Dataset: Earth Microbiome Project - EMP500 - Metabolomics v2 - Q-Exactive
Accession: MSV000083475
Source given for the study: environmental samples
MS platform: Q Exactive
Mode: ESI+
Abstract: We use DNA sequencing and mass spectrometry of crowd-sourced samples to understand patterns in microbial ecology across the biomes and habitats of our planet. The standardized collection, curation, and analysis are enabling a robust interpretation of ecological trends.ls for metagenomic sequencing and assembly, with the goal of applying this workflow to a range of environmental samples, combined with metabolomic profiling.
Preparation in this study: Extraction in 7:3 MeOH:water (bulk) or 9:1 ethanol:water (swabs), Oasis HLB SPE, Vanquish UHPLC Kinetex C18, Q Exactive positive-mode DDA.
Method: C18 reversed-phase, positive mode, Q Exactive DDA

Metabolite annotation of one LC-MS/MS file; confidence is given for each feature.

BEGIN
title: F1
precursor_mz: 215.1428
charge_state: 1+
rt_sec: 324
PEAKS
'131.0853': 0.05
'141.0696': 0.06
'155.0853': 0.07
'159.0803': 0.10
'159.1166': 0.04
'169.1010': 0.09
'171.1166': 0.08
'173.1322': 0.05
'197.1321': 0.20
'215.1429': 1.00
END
The ion is C15H19O+.
Fragment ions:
131.0853: C10H11+ (loss of C5H8O)
141.0696: C11H9+ (loss of C4H10O)
155.0853: C12H11+ (loss of C3H8O)
159.0803: C11H11O+ (loss of C4H8)
159.1166: C12H15+ (loss of C3H4O)
169.1010: C13H13+ (loss of C2H6O)
171.1166: C13H15+ (loss of C2H4O)
173.1322: C13H17+ (loss of C2H2O)
197.1321: C15H17+ (loss of H2O)
215.1429: precursor

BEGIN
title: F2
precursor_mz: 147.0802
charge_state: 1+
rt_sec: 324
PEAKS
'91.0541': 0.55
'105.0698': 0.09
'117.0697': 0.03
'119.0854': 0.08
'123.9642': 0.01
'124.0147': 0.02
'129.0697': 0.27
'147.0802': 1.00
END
The ion is C10H11O+. Likely class: Benzene and substituted derivatives.
Fragment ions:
91.0541: C7H7+ (loss of C3H4O)
105.0698: C8H9+ (loss of C2H2O)
117.0697: C9H9+ (loss of CH2O)
119.0854: C9H11+ (loss of CO)
129.0697: C10H9+ (loss of H2O)
147.0802: precursor
Possible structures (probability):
2-Methyl-3-phenyl-2-propenal, CC(C=O)=Cc1ccccc1 as [M+H]+, p=30%
5-(cyclopenten-1-yl)-4-hydroxycyclopent-2-en-1-one, O=C1C=CC(O)C1C1=CCCC1 as [M+H-H2O]+, p=8%
2-phenylbut-3-enal, C=CC(C=O)c1ccccc1 as [M+H]+, p=5%
other, p=57%

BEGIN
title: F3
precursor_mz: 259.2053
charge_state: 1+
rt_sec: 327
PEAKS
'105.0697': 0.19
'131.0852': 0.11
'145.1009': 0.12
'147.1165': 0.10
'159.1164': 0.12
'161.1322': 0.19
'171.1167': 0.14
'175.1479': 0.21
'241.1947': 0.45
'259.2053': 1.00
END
The ion is C18H27O+. Likely class: Fatty Acyls.
Fragment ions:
105.0697: C8H9+ (loss of C10H18O)
131.0852: C10H11+ (loss of C8H16O)
145.1009: C11H13+ (loss of C7H14O)
147.1165: C11H15+ (loss of C7H12O)
159.1164: C12H15+ (loss of C6H12O)
161.1322: C12H17+ (loss of C6H10O)
171.1167: C13H15+ (loss of C5H12O)
175.1479: C13H19+ (loss of C5H8O)
241.1947: C18H25+ (loss of H2O)
259.2053: precursor

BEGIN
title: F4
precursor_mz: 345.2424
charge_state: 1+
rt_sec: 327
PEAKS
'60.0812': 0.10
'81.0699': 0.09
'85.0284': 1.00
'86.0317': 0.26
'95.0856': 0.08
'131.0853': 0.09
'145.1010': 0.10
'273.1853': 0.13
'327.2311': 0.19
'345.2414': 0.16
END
The ion is C22H33O3+.
Fragment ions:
81.0699: C6H9+
85.0284: C4H5O2+
95.0856: C7H11+
131.0853: C10H11+
145.1010: C11H13+
273.1853: C18H25O2+ (loss of C4H8O)
327.2311: C22H31O2+ (loss of H2O)
345.2414: precursor

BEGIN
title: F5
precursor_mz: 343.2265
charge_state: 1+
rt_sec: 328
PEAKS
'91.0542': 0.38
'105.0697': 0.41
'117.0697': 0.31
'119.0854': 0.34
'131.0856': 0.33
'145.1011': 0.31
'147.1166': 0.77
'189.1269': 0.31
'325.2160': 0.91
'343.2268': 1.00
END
The ion is C22H31O3+.
Fragment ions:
91.0542: C7H7+
105.0697: C8H9+
117.0697: C9H9+
119.0854: C9H11+
131.0856: C10H11+
145.1011: C11H13+ (loss of C11H18O3)
147.1166: C11H15+ (loss of C11H16O3)
189.1269: C13H17O+ (loss of C9H14O2)
325.2160: C22H29O2+ (loss of H2O)
343.2268: precursor

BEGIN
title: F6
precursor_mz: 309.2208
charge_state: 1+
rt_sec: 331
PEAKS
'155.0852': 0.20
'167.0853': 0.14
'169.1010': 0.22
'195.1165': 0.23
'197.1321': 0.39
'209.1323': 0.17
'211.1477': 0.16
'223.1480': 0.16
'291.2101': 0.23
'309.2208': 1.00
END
The ion is C22H29O+.
Fragment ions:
155.0852: C12H11+ (loss of C10H18O)
167.0853: C13H11+ (loss of C9H18O)
169.1010: C13H13+ (loss of C9H16O)
195.1165: C15H15+ (loss of C7H14O)
197.1321: C15H17+ (loss of C7H12O)
209.1323: C16H17+ (loss of C6H12O)
211.1477: C16H19+ (loss of C6H10O)
223.1480: C17H19+ (loss of C5H10O)
291.2101: C22H27+ (loss of H2O)
309.2208: precursor

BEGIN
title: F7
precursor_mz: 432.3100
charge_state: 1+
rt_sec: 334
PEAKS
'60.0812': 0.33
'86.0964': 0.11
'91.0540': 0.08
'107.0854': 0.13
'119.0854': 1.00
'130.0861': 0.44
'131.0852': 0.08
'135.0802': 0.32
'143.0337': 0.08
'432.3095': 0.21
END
The ion is C26H42NO4+.
Fragment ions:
60.0812: C3H10N+
86.0964: C5H12N+
91.0540: C7H7+
107.0854: C8H11+
119.0854: C9H11+
130.0861: C6H12NO2+
131.0852: C10H11+
135.0802: C9H11O+
143.0337: C6H7O4+
432.3095: precursor

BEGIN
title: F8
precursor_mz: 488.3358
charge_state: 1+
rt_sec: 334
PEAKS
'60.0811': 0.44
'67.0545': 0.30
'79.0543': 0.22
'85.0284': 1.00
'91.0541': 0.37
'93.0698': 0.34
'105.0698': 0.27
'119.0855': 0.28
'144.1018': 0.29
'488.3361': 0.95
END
The ion is C29H46NO5+.
Fragment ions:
60.0811: C3H10N+
67.0545: C5H7+
79.0543: C6H7+
85.0284: C4H5O2+
91.0541: C7H7+
93.0698: C7H9+
105.0698: C8H9+
119.0855: C9H11+
144.1018: C7H14NO2+
488.3361: precursor

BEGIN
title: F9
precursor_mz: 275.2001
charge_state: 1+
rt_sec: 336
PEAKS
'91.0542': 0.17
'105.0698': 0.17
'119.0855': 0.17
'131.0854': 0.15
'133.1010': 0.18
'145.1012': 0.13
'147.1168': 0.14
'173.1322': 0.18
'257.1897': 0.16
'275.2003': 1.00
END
The ion is C18H27O2+. Likely class: Fatty Acyls.
Fragment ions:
91.0542: C7H7+ (loss of C11H20O2)
105.0698: C8H9+ (loss of C10H18O2)
119.0855: C9H11+ (loss of C9H16O2)
131.0854: C10H11+ (loss of C8H16O2)
133.1010: C10H13+ (loss of C8H14O2)
145.1012: C11H13+ (loss of C7H14O2)
147.1168: C11H15+ (loss of C7H12O2)
173.1322: C13H17+ (loss of C5H10O2)
257.1897: C18H25O+ (loss of H2O)
275.2003: precursor

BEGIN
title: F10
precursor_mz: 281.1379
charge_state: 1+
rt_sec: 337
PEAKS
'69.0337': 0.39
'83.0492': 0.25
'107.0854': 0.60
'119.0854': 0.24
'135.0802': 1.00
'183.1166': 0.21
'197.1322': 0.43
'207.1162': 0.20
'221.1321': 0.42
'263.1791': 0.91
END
The ion is C15H21O5+.
Fragment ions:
69.0337: C4H5O+
83.0492: C5H7O+ (loss of C10H14O4)
107.0854: C8H11+ (loss of C7H10O5)
119.0854: C9H11+ (loss of C6H10O5)
135.0802: C9H11O+ (loss of C6H10O4)
183.1166: C14H15+ (loss of CH6O5)

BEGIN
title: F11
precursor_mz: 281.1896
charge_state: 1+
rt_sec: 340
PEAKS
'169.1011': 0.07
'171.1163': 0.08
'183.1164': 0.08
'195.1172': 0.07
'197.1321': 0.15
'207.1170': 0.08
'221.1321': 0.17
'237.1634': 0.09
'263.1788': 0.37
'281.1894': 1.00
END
The ion is C20H25O+.
Fragment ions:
169.1011: C13H13+ (loss of C7H12O)
171.1163: C13H15+ (loss of C7H10O)
183.1164: C14H15+ (loss of C6H10O)
195.1172: C15H15+ (loss of C5H10O)
197.1321: C15H17+ (loss of C5H8O)
207.1170: C16H15+ (loss of C4H10O)
221.1321: C17H17+ (loss of C3H8O)
237.1634: C18H21+ (loss of C2H4O)
263.1788: C20H23+ (loss of H2O)
281.1894: precursor

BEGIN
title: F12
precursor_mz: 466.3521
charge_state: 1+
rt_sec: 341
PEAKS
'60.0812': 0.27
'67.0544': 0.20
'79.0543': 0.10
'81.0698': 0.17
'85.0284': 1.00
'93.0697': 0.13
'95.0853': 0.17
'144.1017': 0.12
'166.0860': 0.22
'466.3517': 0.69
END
Fragments are those of a acylcarnitine. Mass fits CAR 20:3;O, C27H47NO5, as [M+H]+.
Fragment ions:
60.0812: C3H10N+
67.0544: C5H7+
79.0543: C6H7+
81.0698: C6H9+
85.0284: C4H5O2+
93.0697: C7H9+
95.0853: C7H11+
144.1017: C7H14NO2+
166.0860: C9H12NO2+
466.3517: precursor

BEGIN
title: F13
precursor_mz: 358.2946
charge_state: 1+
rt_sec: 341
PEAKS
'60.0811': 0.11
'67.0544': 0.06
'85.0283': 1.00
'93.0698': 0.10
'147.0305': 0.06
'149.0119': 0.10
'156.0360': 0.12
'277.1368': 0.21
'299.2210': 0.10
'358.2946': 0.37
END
[M+H]+ of CAR 13:0, C20H39NO4 (rule-based lipid annotation).
Fragment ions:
60.0811: C3H10N+
67.0544: C5H7+
85.0283: C4H5O2+
93.0698: C7H9+
299.2210: C17H31O4+ (loss of C3H9N)
358.2946: precursor

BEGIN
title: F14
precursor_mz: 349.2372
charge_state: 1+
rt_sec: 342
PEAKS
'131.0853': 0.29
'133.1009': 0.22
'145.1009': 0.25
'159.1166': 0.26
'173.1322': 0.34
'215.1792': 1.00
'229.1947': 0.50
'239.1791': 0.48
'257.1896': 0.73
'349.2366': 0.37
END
The ion is C21H33O4+.
Fragment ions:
131.0853: C10H11+
133.1009: C10H13+
145.1009: C11H13+
159.1166: C12H15+ (loss of C9H18O4)
173.1322: C13H17+ (loss of C8H16O4)
215.1792: C16H23+ (loss of C5H10O4)
229.1947: C17H25+ (loss of C4H8O4)
239.1791: C18H23+ (loss of C3H10O4)
257.1896: C18H25O+ (loss of C3H8O3)
349.2366: precursor

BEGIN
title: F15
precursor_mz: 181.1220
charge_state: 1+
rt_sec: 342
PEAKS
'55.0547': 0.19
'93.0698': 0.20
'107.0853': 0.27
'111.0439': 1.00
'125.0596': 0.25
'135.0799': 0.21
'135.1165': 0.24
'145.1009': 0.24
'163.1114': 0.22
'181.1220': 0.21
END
Ion C11H17O2+, likely [M+H]+ of C11H16O2; structure open.
Fragment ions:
55.0547: C4H7+ (loss of C7H10O2)
93.0698: C7H9+ (loss of C4H8O2)
107.0853: C8H11+ (loss of C3H6O2)
111.0439: C6H7O2+ (loss of C5H10)
125.0596: C7H9O2+ (loss of C4H8)
135.0799: C9H11O+ (loss of C2H6O)
135.1165: C10H15+ (loss of CH2O2)
145.1009: C11H13+ (loss of 2 H2O)
163.1114: C11H15O+ (loss of H2O)
181.1220: precursor

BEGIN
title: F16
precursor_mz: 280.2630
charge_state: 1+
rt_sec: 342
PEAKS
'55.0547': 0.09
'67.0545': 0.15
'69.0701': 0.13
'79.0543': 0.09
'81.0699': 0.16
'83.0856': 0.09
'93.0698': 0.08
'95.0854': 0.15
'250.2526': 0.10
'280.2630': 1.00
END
The ion is C18H34NO+.
Fragment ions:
55.0547: C4H7+
67.0545: C5H7+
69.0701: C5H9+
79.0543: C6H7+
81.0699: C6H9+ (loss of C12H25NO)
83.0856: C6H11+ (loss of C12H23NO)
93.0698: C7H9+ (loss of C11H25NO)
95.0854: C7H11+ (loss of C11H23NO)
250.2526: C17H32N+ (loss of CH2O)
280.2630: precursor

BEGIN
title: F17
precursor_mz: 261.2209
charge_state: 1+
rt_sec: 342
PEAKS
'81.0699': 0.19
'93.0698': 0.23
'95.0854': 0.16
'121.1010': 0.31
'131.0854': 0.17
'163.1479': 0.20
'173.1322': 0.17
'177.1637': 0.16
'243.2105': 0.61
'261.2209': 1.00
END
The ion is C18H29O+.
Fragment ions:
81.0699: C6H9+ (loss of C12H20O)
93.0698: C7H9+ (loss of C11H20O)
95.0854: C7H11+ (loss of C11H18O)
121.1010: C9H13+ (loss of C9H16O)
131.0854: C10H11+ (loss of C8H18O)
163.1479: C12H19+ (loss of C6H10O)
173.1322: C13H17+ (loss of C5H12O)
177.1637: C13H21+ (loss of C5H8O)
243.2105: C18H27+ (loss of H2O)
261.2209: precursor

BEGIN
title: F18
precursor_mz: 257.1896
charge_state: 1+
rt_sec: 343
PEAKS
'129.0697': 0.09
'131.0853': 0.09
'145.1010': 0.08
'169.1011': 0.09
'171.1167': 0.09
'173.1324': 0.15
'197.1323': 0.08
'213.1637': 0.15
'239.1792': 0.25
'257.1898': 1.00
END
The ion is C18H25O+.
Fragment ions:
129.0697: C10H9+ (loss of C8H16O)
131.0853: C10H11+ (loss of C8H14O)
145.1010: C11H13+ (loss of C7H12O)
169.1011: C13H13+ (loss of C5H12O)
171.1167: C13H15+ (loss of C5H10O)
173.1324: C13H17+ (loss of C5H8O)
197.1323: C15H17+ (loss of C3H8O)
213.1637: C16H21+ (loss of C2H4O)
239.1792: C18H23+ (loss of H2O)
257.1898: precursor

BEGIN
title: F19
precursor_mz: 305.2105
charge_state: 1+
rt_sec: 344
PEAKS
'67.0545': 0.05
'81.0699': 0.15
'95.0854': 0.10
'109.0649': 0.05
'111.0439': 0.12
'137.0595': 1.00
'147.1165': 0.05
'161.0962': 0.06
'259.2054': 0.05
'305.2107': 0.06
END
The ion is C19H29O3+.
Fragment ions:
67.0545: C5H7+
81.0699: C6H9+
95.0854: C7H11+
109.0649: C7H9O+ (loss of C12H20O2)
111.0439: C6H7O2+ (loss of C13H22O)
137.0595: C8H9O2+ (loss of C11H20O)
147.1165: C11H15+ (loss of C8H14O3)
161.0962: C11H13O+ (loss of C8H16O2)
259.2054: C18H27O+ (loss of CH2O2)
305.2107: precursor

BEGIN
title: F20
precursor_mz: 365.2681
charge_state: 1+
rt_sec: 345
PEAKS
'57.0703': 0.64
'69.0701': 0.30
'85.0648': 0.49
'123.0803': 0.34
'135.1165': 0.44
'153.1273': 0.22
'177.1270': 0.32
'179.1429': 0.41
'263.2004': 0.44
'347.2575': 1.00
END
The ion is C22H37O4+.
Fragment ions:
57.0703: C4H9+
69.0701: C5H9+
85.0648: C5H9O+
123.0803: C8H11O+
135.1165: C10H15+
153.1273: C10H17O+
177.1270: C12H17O+ (loss of C10H20O3)
179.1429: C12H19O+ (loss of C10H18O3)
263.2004: C17H27O2+ (loss of C5H10O2)
347.2575: C22H35O3+ (loss of H2O)
